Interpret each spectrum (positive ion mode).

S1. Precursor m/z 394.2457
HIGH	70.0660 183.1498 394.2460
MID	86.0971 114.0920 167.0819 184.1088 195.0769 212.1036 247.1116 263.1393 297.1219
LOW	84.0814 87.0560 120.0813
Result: C19H32N5O4+; most likely C19H31N5O4 as [M+H]+. No structure assigned. tR 7.4 min.
Fragment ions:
- 394.2460 C19H32N5O4+ (precursor)
- 263.1393 C14H19N2O3+
- 247.1116 C16H13N3+•
- 212.1036 C9H14N3O3+
- 195.0769 C9H11N2O3+
- 184.1088 C8H14N3O2+
- 183.1498 C10H19N2O+
- 167.0819 C8H11N2O2+
- 120.0813 C8H10N+
- 114.0920 C6H12NO+
- 87.0560 C3H7N2O+
- 86.0971 C5H12N+
- 84.0814 C5H10N+
- 70.0660 C4H8N+

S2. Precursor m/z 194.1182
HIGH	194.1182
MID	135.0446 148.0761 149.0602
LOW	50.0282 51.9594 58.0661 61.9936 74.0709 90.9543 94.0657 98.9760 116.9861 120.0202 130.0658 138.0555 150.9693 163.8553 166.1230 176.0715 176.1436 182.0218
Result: C11H16NO2+; most likely C11H15NO2 as [M+H]+. No structure assigned. tR 7.3 min.
Fragment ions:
- 194.1182 C11H16NO2+ (precursor)
- 166.1230 C10H16NO+
- 149.0602 C9H9O2+
- 148.0761 C9H10NO+
- 138.0555 C7H8NO2+
- 135.0446 C8H7O2+
- 130.0658 C9H8N+
- 120.0202 C7H4O2+•
- 94.0657 C6H8N+
- 58.0661 C3H8N+
Candidates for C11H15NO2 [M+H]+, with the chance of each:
- Ethyl 2-(ethylamino)benzoate, CCNc1ccccc1C(=O)OCC 24%
- 1,3-Benzodioxolylbutanamine, CCC(N)Cc1ccc2c(c1)OCO2 5%
- not listed 71%

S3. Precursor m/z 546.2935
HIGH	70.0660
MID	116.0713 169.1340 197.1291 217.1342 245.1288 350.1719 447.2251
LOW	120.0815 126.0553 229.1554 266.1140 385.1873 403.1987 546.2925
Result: C27H40N5O7+; most likely C27H39N5O7 as [M+H]+. No structure assigned. Likely class: Polypeptides. tR 7.6 min.
Fragment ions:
- 546.2925 C27H40N5O7+ (precursor)
- 447.2251 C22H31N4O6+
- 403.1987 C20H27N4O5+
- 350.1719 C17H24N3O5+
- 266.1140 C12H16N3O4+
- 245.1288 C14H17N2O2+
- 229.1554 C11H21N2O3+
- 217.1342 C13H17N2O+
- 197.1291 C10H17N2O2+
- 169.1340 C9H17N2O+
- 126.0553 C6H8NO2+
- 120.0815 C8H10N+
- 116.0713 C5H10NO2+
- 70.0660 C4H8N+
Candidates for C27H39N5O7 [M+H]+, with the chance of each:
- CC(C)C(N)C(=O)N1CCCC1C(=O)N1CCCC1C(=O)NC(Cc1ccccc1)C(=O)NC(CO)C(=O)O (in silico) 21%
- not listed 79%

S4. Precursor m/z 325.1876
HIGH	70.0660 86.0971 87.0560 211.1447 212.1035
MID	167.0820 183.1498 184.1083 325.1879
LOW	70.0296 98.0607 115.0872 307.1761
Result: C15H25N4O4+; most likely C15H24N4O4 as [M+H]+. No structure assigned. Likely class: Carboxylic acids and derivatives. tR 7.5 min.
Fragment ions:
- 325.1879 C15H25N4O4+ (precursor)
- 212.1035 C9H14N3O3+
- 211.1447 C11H19N2O2+
- 184.1083 C8H14N3O2+
- 183.1498 C10H19N2O+
- 167.0820 C8H11N2O2+
- 115.0872 C5H11N2O+
- 98.0607 C5H8NO+
- 87.0560 C3H7N2O+
- 86.0971 C5H12N+
- 70.0660 C4H8N+
- 70.0296 C3H4NO+

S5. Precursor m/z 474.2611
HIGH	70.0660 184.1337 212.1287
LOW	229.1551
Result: Ion formula C25H36N3O6+; adduct and structure open. tR 7.5 min.
Fragment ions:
- 229.1551 C11H21N2O3+
- 212.1287 C11H18NO3+
- 184.1337 C10H18NO2+
- 70.0660 C4H8N+

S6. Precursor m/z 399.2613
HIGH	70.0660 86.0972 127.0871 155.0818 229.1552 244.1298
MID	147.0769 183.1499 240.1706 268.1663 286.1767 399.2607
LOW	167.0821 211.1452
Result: C19H35N4O5+; most likely C19H34N4O5 as [M+H]+. No structure assigned. Likely class: Polypeptides. tR 7.5 min.
Fragment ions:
- 399.2607 C19H35N4O5+ (precursor)
- 286.1767 C13H24N3O4+
- 268.1663 C13H22N3O3+
- 244.1298 C10H18N3O4+
- 229.1552 C11H21N2O3+
- 211.1452 C11H19N2O2+
- 183.1499 C10H19N2O+
- 167.0821 C8H11N2O2+
- 155.0818 C7H11N2O2+
- 147.0769 C5H11N2O3+
- 127.0871 C6H11N2O+
- 86.0972 C5H12N+
- 70.0660 C4H8N+

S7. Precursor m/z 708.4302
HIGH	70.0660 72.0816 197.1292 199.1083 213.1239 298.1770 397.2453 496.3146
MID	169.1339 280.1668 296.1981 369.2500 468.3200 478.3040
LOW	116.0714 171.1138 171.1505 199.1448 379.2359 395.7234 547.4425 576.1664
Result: C34H58N7O9+; most likely C34H57N7O9 as [M+H]+. No structure assigned. Likely class: Polypeptides. tR 7.6 min.
Fragment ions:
- 496.3146 C24H42N5O6+
- 379.2359 C19H31N4O4+
- 298.1770 C14H24N3O4+
- 296.1981 C15H26N3O3+
- 280.1668 C14H22N3O3+
- 213.1239 C10H17N2O3+
- 199.1448 C10H19N2O2+
- 199.1083 C9H15N2O3+
- 197.1292 C10H17N2O2+
- 171.1505 C9H19N2O+
- 171.1138 C8H15N2O2+
- 169.1339 C9H17N2O+
- 116.0714 C5H10NO2+
- 72.0816 C4H10N+
- 70.0660 C4H8N+
Candidates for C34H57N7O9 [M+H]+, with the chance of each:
- CC(C)C(NC(=O)C(NC(=O)C1CCCN1C(=O)C(N)C(C)O)C(C)C)C(=O)NC(C(=O)N1CCCC1C(=O)N1CCCC1C(=O)O)C(C)C 49%
- not listed 51%

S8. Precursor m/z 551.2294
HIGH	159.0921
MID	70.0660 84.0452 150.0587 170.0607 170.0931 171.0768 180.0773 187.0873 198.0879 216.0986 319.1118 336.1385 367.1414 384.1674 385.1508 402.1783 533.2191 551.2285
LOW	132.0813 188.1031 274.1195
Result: C24H35N6O7S+; most likely C24H34N6O7S as [M+H]+. No structure assigned. Likely class: Polypeptides. tR 7.4 min.
Fragment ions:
- 551.2285 C24H35N6O7S+ (precursor)
- 533.2191 C24H33N6O6S+
- 402.1783 C19H24N5O5+
- 384.1674 C19H22N5O4+
- 336.1385 C16H22N3O3S+
- 319.1118 C16H19N2O3S+
- 216.0986 C8H14N3O4+
- 198.0879 C8H12N3O3+
- 188.1031 C7H14N3O3+
- 187.0873 C11H11N2O+
- 180.0773 C8H10N3O2+
- 171.0768 C7H11N2O3+
- 170.0931 C7H12N3O2+
- 159.0921 C10H11N2+
- 150.0587 C5H12NO2S+
- 132.0813 C9H10N+
- 84.0452 C4H6NO+
- 70.0660 C4H8N+
Candidates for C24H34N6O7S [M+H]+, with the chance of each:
- CSCCC(NC(=O)C(Cc1c[nH]c2ccccc12)NC(=O)C(CO)NC(=O)C(N)CCC(N)=O)C(=O)O (in silico) 22%
- not listed 78%

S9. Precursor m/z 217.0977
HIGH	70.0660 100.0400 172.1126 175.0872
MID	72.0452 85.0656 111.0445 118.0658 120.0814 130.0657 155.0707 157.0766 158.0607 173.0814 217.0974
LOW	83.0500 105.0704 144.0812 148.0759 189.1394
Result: C12H13N2O2+; most likely C12H12N2O2 as [M+H]+. No structure assigned. tR 7.8 min.
Fragment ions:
- 217.0974 C12H13N2O2+ (precursor)
- 175.0872 C10H11N2O+
- 158.0607 C10H8NO+
- 157.0766 C10H9N2+
- 148.0759 C9H10NO+
- 144.0812 C10H10N+
- 130.0657 C9H8N+
- 120.0814 C8H10N+
- 118.0658 C8H8N+
- 111.0445 C6H7O2+
- 105.0704 C8H9+
- 100.0400 C4H6NO2+
- 85.0656 C5H9O+
- 83.0500 C5H7O+
- 72.0452 C3H6NO+
- 70.0660 C4H8N+
Candidates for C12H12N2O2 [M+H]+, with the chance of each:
- N-Acetyl-beta-oxotryptamine, CC(=O)NCC(=O)c1c[nH]c2ccccc12 41%
- not listed 59%

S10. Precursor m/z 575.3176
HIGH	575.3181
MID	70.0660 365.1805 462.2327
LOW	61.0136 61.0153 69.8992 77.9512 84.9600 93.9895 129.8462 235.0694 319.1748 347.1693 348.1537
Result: C26H44N6NaO7+; most likely C26H44N6O7 as [M+Na]+. No structure assigned. tR 7.5 min.
Fragment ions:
- 575.3181 C26H44N6NaO7+ (precursor)
- 462.2327 C20H33N5NaO6+
- 235.0694 C9H12N2NaO4+
- 93.9895 C2HNNaO2+
- 70.0660 C4H8N+

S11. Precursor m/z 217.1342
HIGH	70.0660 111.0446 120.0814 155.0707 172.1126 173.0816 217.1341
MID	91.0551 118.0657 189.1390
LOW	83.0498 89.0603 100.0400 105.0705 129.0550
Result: Ion formula C13H17N2O+; adduct and structure open. May be an in-source fragment. tR 7.9 min.
Fragment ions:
- 217.1341 C13H17N2O+ (precursor)
- 189.1390 C12H17N2+
- 172.1126 C12H14N+
- 120.0814 C8H10N+
- 118.0657 C8H8N+
- 105.0705 C8H9+
- 91.0551 C7H7+
- 83.0498 C5H7O+
- 70.0660 C4H8N+

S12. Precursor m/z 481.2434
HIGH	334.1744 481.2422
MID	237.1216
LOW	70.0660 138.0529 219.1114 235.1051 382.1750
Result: C24H34N4NaO5+; most likely C24H34N4O5 as [M+Na]+. No structure assigned. tR 7.5 min.
Fragment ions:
- 481.2422 C24H34N4NaO5+ (precursor)
- 382.1750 C19H25N3NaO4+
- 334.1744 C15H25N3NaO4+
- 237.1216 C10H18N2NaO3+
- 235.1051 C7H15N4O5+
- 219.1114 C10H16N2NaO2+
- 138.0529 C5H9NNaO2+
- 70.0660 C4H8N+
Candidates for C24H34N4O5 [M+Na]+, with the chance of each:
- CC(C)C(N)C(=O)N1CCCC1C(=O)N1CCCC1C(=O)NC(Cc1ccccc1)C(=O)O (in silico) 22%
- not listed 78%

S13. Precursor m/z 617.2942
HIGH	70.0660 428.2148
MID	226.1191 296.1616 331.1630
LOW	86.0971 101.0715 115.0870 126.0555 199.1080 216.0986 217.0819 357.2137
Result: C29H41N6O9+; most likely C29H40N6O9 as [M+H]+. No structure assigned. tR 7.8 min.
Fragment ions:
- 428.2148 C18H30N5O7+
- 331.1630 C13H23N4O6+
- 296.1616 C14H22N3O4+
- 226.1191 C10H16N3O3+
- 217.0819 C8H13N2O5+
- 216.0986 C8H14N3O4+
- 199.1080 C9H15N2O3+
- 126.0555 C6H8NO2+
- 115.0870 C5H11N2O+
- 101.0715 C4H9N2O+
- 86.0971 C5H12N+
- 70.0660 C4H8N+
Candidates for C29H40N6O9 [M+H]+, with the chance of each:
- CC(=O)NC(Cc1ccccc1)C(=O)N1CCCC1C(=O)N1CCCC1C(=O)NC(CCC(N)=O)C(=O)NC(CO)C(=O)O (in silico) 20%
- not listed 80%

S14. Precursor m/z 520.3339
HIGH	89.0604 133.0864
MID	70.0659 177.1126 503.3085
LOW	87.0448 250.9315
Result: Ion formula C22H50NO12+; adduct and structure open. tR 7.9 min.
Fragment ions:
- 503.3085 C22H47O12+
- 177.1126 C8H17O4+
- 133.0864 C6H13O3+
- 89.0604 C4H9O2+
- 87.0448 C4H7O2+

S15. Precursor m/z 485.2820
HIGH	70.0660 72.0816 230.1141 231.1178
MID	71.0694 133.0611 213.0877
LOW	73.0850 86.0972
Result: No annotation. tR 8.0 min.

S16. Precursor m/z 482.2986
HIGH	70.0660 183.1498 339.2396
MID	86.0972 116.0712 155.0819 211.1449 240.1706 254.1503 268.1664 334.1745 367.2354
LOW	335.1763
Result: C23H40N5O6+; most likely C23H39N5O6 as [M+H]+. No structure assigned. Likely class: Polypeptides. tR 7.3 min.
Fragment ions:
- 367.2354 C18H31N4O4+
- 339.2396 C17H31N4O3+
- 335.1763 C21H23N2O2+
- 334.1745 C12H24N5O6+
- 268.1664 C13H22N3O3+
- 254.1503 C12H20N3O3+
- 240.1706 C12H22N3O2+
- 211.1449 C11H19N2O2+
- 183.1498 C10H19N2O+
- 155.0819 C7H11N2O2+
- 116.0712 C5H10NO2+
- 86.0972 C5H12N+
- 70.0660 C4H8N+
Candidates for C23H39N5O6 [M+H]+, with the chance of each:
- CCC(C)C(NC(=O)C1CCCN1C(=O)CNC(=O)C(N)C(C)C)C(=O)N1CCCC1C(=O)O (in silico) 11%
- CC(C)CC(NC(=O)C1CCCN1C(=O)CNC(=O)C(N)C(C)C)C(=O)N1CCCC1C(=O)O (in silico) 4%
- not listed 85%

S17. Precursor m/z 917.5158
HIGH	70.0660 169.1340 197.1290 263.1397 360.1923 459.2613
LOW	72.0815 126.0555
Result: Ion formula C48H69N8O10+; adduct and structure open. tR 7.6 min.
Fragment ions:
- 360.1923 C19H26N3O4+
- 263.1397 C14H19N2O3+
- 197.1290 C10H17N2O2+
- 169.1340 C9H17N2O+
- 126.0555 C6H8NO2+
- 72.0815 C4H10N+
- 70.0660 C4H8N+

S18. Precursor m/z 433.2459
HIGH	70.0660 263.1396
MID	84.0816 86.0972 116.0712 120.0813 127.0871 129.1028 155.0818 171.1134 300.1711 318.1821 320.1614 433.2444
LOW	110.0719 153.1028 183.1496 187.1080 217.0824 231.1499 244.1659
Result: C22H33N4O5+; most likely C22H32N4O5 as [M+H]+. No structure assigned. Likely class: Carboxylic acids and derivatives. tR 7.8 min.
Fragment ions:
- 433.2444 C22H33N4O5+ (precursor)
- 320.1614 C16H22N3O4+
- 318.1821 C17H24N3O3+
- 300.1711 C17H22N3O2+
- 263.1396 C14H19N2O3+
- 244.1659 C11H22N3O3+
- 231.1499 C14H19N2O+
- 217.0824 C8H13N2O5+
- 187.1080 C8H15N2O3+
- 183.1496 C10H19N2O+
- 171.1134 C8H15N2O2+
- 155.0818 C7H11N2O2+
- 153.1028 C8H13N2O+
- 129.1028 C6H13N2O+
- 127.0871 C6H11N2O+
- 120.0813 C8H10N+
- 116.0712 C5H10NO2+
- 110.0719 C5H8N3+
- 86.0972 C5H12N+
- 84.0816 C5H10N+
- 70.0660 C4H8N+
Candidates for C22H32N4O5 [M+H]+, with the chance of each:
- CC(=O)NC(CCCCN)C(=O)NC(Cc1ccccc1)C(=O)N1CCCC1C(=O)O (in silico) 18%
- not listed 82%

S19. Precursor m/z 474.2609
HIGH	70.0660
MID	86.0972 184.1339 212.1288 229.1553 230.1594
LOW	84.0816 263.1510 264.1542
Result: C25H36N3O6+; most likely C25H35N3O6 as [M+H]+. No structure assigned. tR 7.9 min.
Fragment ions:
- 229.1553 C11H21N2O3+
- 212.1288 C11H18NO3+
- 184.1339 C10H18NO2+
- 86.0972 C5H12N+
- 84.0816 C5H10N+
- 70.0660 C4H8N+

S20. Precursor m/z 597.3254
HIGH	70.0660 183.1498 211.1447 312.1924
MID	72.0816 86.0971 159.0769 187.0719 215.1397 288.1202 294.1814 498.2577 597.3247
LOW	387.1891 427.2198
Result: C27H45N6O9+; most likely C27H44N6O9 as [M+H]+. No structure assigned. tR 7.8 min.
Fragment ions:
- 597.3247 C27H45N6O9+ (precursor)
- 498.2577 C22H36N5O8+
- 427.2198 C19H31N4O7+
- 387.1891 C16H27N4O7+
- 312.1924 C15H26N3O4+
- 288.1202 C11H18N3O6+
- 215.1397 C10H19N2O3+
- 211.1447 C11H19N2O2+
- 187.0719 C7H11N2O4+
- 183.1498 C10H19N2O+
- 159.0769 C6H11N2O3+
- 86.0971 C5H12N+
- 72.0816 C4H10N+
- 70.0660 C4H8N+

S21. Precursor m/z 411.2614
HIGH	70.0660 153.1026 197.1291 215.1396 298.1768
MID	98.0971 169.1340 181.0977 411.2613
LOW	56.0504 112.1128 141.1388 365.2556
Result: C20H35N4O5+; most likely C20H34N4O5 as [M+H]+. No structure assigned. Likely class: Polypeptides. tR 7.4 min.
Fragment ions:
- 411.2613 C20H35N4O5+ (precursor)
- 365.2556 C19H33N4O3+
- 298.1768 C14H24N3O4+
- 215.1396 C10H19N2O3+
- 197.1291 C10H17N2O2+
- 181.0977 C9H13N2O2+
- 169.1340 C9H17N2O+
- 153.1026 C8H13N2O+
- 141.1388 C8H17N2+
- 112.1128 C7H14N+
- 98.0971 C6H12N+
- 70.0660 C4H8N+
- 56.0504 C3H6N+

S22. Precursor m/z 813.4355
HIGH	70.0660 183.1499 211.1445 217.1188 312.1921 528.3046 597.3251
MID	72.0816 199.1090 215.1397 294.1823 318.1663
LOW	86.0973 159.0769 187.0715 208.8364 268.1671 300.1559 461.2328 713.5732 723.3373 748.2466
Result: C36H61N8O13+; most likely C36H60N8O13 as [M+H]+. No structure assigned. tR 8.0 min.
Fragment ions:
- 461.2328 C13H33N8O10+
- 312.1921 C15H26N3O4+
- 300.1559 C13H22N3O5+
- 294.1823 C15H24N3O3+
- 268.1671 C13H22N3O3+
- 217.1188 C9H17N2O4+
- 215.1397 C10H19N2O3+
- 211.1445 C11H19N2O2+
- 199.1090 C9H15N2O3+
- 187.0715 C7H11N2O4+
- 183.1499 C10H19N2O+
- 159.0769 C6H11N2O3+
- 86.0973 C5H12N+
- 72.0816 C4H10N+
- 70.0660 C4H8N+

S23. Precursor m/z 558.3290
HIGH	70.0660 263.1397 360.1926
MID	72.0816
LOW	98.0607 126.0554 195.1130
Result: C29H44N5O6+; most likely C29H43N5O6 as [M+H]+. No structure assigned. Likely class: Polypeptides. tR 7.8 min.
Fragment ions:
- 360.1926 C19H26N3O4+
- 263.1397 C14H19N2O3+
- 195.1130 C10H15N2O2+
- 126.0554 C6H8NO2+
- 98.0607 C5H8NO+
- 72.0816 C4H10N+
- 70.0660 C4H8N+
Candidates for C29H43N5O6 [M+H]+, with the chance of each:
- CC(C)C(N)C(=O)NC(C(=O)N1CCCC1C(=O)N1CCCC1C(=O)NC(Cc1ccccc1)C(=O)O)C(C)C 59%
- not listed 41%

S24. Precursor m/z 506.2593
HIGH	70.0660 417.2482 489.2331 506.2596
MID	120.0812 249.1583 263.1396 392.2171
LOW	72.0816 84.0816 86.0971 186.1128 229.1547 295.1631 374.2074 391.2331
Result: C22H37N5NaO7+; most likely C22H37N5O7 as [M+Na]+. No structure assigned. tR 8.0 min.
Fragment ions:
- 506.2596 C22H37N5NaO7+ (precursor)
- 489.2331 C22H34N4NaO7+
- 417.2482 C20H34N4NaO4+
- 392.2171 C18H31N3NaO5+
- 391.2331 C18H32N4NaO4+
- 374.2074 C18H29N3NaO4+
- 263.1396 C14H19N2O3+
- 249.1583 C12H22N2NaO2+
- 229.1547 C11H21N2O3+
- 186.1128 C9H16NO3+
- 120.0812 C8H10N+
- 86.0971 C5H12N+
- 84.0816 C5H10N+
- 72.0816 C4H10N+
- 70.0660 C4H8N+

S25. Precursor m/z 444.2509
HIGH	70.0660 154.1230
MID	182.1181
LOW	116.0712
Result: Unassigned. tR 7.8 min.

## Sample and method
Sample origin: Bacillus amyloliquefaciens
Instrument: Q Exactive
Preparation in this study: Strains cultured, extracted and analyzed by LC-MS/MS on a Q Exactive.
Strain: GZYCT-4
Title: Tiny Earth JGI strains Batch 1
